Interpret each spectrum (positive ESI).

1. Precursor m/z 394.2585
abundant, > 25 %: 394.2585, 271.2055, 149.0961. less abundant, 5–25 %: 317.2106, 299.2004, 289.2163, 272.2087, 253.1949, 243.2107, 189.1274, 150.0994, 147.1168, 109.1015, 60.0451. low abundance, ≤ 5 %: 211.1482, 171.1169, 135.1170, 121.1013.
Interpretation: Assigned ions: 299.2004 C20H27O2+, 271.2055 C19H27O+, 149.0961 C10H13O+, 60.0451 C2H6NO+. The ion is C22H36NO5+. Likely class: Prenol lipids. Retention time: 3.8 min.

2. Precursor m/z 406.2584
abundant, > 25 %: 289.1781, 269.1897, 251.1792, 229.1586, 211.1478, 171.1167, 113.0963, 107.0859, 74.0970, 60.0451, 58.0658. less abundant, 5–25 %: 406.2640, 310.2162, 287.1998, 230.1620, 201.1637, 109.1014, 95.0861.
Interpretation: The ion is C23H36NO5+. Retention time: 4.1 min.

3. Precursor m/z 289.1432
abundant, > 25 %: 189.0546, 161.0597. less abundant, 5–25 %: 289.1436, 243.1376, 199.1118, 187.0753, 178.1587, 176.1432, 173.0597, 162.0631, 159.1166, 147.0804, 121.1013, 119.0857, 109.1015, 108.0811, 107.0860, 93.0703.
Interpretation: Fragments: 243.1376 C16H19O2+, 199.1118 C14H15O+, 189.0546 C11H9O3+, 187.0753 C12H11O2+, 173.0597 C11H9O2+, 161.0597 C10H9O2+. Ion C17H21O4+, likely [M+H]+ of C17H20O4; structure open. Likely class: Prenol lipids. Retention time: 4.1 min.
Structure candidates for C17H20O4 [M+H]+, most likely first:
28% CC1(C(=O)O)CCCC2(C)c3ccc(O)cc3C(=O)CC12
72% not listed

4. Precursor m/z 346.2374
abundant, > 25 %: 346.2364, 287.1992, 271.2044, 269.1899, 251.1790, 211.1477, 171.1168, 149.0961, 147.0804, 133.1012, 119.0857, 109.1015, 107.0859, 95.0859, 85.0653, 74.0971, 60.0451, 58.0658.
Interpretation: The ion is C21H32NO3+. Retention time: 3.6 min.

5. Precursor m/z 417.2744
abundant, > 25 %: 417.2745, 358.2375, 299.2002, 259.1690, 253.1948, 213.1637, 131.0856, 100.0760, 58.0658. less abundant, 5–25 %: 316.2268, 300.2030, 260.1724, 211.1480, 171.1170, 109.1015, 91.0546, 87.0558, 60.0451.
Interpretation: The ion is C24H37N2O4+. Another ion of the same compound would help confirm this. Retention time: 4.1 min.

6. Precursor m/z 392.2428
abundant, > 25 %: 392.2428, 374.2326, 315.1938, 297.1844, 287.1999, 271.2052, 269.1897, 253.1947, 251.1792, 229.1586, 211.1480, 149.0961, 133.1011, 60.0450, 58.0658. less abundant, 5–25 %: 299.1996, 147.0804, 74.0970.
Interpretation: Assigned ions: 269.1897 C19H25O+, 149.0961 C10H13O+, 60.0450 C2H6NO+. The ion is C22H34NO5+. Retention time: 3.7 min.

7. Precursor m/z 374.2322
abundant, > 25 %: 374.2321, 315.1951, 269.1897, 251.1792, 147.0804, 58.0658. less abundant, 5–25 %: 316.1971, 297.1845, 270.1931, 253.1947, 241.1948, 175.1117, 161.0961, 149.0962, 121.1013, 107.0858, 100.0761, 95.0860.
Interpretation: Assigned ions: 315.1951 C20H27O3+, 269.1897 C19H25O+. The ion is C22H32NO4+. Retention time: 3.8 min.

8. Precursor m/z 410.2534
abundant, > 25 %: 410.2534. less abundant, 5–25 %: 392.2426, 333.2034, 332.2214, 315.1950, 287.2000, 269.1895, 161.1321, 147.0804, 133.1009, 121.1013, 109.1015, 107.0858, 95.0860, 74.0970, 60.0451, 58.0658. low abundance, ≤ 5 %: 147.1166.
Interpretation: The ion is C22H36NO6+. Retention time: 4.0 min.

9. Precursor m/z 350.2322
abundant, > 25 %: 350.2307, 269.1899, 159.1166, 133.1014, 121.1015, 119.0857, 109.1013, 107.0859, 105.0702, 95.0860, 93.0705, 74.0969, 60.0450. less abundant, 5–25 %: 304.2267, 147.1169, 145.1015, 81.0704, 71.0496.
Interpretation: The ion is C20H32NO4+. Retention time: 4.1 min.

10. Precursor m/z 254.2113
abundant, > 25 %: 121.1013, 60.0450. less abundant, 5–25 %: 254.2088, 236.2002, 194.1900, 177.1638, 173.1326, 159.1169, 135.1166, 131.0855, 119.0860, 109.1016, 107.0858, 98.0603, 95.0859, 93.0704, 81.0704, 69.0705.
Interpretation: Main product ions: 95.0859 C7H11+, 60.0450 C2H6NO+. The ion is C15H28NO2+. Retention time: 3.7 min.

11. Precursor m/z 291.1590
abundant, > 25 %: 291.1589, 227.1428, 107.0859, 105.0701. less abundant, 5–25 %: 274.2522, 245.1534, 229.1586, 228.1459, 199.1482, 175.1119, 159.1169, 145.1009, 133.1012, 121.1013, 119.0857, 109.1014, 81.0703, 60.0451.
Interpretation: Ion C17H23O4+, likely [M+H]+ of C17H22O4; structure open. Retention time: 4.2 min.

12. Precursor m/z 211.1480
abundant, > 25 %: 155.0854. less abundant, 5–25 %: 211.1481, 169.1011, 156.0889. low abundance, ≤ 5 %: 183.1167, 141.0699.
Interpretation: Fragment formulas: 183.1167 C14H15+, 169.1011 C13H13+, 155.0854 C12H11+, 141.0699 C11H9+. The ion is C16H19+. Retention time: 4.3 min.

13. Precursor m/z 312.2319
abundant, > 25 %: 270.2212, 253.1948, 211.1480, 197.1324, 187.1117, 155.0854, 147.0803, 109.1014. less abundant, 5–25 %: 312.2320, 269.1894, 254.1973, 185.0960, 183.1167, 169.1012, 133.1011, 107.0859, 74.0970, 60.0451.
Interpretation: The ion is C21H30NO+. Retention time: 4.3 min.

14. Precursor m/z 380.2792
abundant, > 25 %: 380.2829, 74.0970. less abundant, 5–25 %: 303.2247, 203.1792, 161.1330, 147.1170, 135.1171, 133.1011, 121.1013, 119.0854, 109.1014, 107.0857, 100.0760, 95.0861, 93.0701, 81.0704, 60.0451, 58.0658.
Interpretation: The ion is C22H38NO4+. Retention time: 3.9 min.

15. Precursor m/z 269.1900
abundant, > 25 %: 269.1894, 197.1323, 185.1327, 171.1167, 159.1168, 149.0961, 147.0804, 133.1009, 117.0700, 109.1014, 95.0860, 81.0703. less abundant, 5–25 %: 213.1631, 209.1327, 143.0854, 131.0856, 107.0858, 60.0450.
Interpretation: The ion is C19H25O+. Retention time: 3.8 min.

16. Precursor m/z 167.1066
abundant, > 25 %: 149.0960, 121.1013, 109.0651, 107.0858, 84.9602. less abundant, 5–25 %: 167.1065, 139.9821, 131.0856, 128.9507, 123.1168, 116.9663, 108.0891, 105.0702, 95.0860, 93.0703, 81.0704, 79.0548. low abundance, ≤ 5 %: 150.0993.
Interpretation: The ion is C10H15O2+. Retention time: 3.8 min.

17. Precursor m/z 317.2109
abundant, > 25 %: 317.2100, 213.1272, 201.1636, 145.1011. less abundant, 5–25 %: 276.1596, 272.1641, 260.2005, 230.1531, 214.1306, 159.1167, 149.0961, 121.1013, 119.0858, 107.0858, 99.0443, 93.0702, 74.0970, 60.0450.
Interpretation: Assigned ions: 213.1272 C15H17O+, 201.1636 C15H21+, 149.0961 C10H13O+. The ion is C20H29O3+. Retention time: 3.7 min.

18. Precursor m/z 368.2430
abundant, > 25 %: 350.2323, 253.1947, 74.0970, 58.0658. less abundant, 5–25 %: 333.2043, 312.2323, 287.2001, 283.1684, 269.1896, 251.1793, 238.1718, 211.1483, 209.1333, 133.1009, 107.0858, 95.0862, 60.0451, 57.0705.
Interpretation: The ion is C20H34NO5+. Retention time: 4.3 min.

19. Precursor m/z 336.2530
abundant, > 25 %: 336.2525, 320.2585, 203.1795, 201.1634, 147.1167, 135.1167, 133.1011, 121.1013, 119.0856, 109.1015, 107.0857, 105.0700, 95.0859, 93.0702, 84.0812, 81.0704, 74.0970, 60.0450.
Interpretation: Main product ions: 74.0970 C4H12N+, 60.0450 C2H6NO+. The ion is C20H34NO3+. Retention time: 4.0 min.

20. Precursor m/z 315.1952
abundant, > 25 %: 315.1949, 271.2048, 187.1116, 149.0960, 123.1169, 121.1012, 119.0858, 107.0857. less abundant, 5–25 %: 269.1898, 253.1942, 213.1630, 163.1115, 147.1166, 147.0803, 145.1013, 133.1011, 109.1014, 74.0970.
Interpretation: Main product ions: 187.1116 C13H15O+, 149.0960 C10H13O+, 119.0858 C9H11+. The ion is C20H27O3+. Retention time: 4.0 min.

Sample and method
Source given for the study: environmental samples
Acquired on: Q Exactive HF
Preparation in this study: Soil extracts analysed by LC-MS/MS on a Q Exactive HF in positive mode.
Method: positive mode LC-MS/MS, Q Exactive HF
Material: forest soil
Setting: forest
Title: Tuebingen Forest Soil Meta-Metabolome
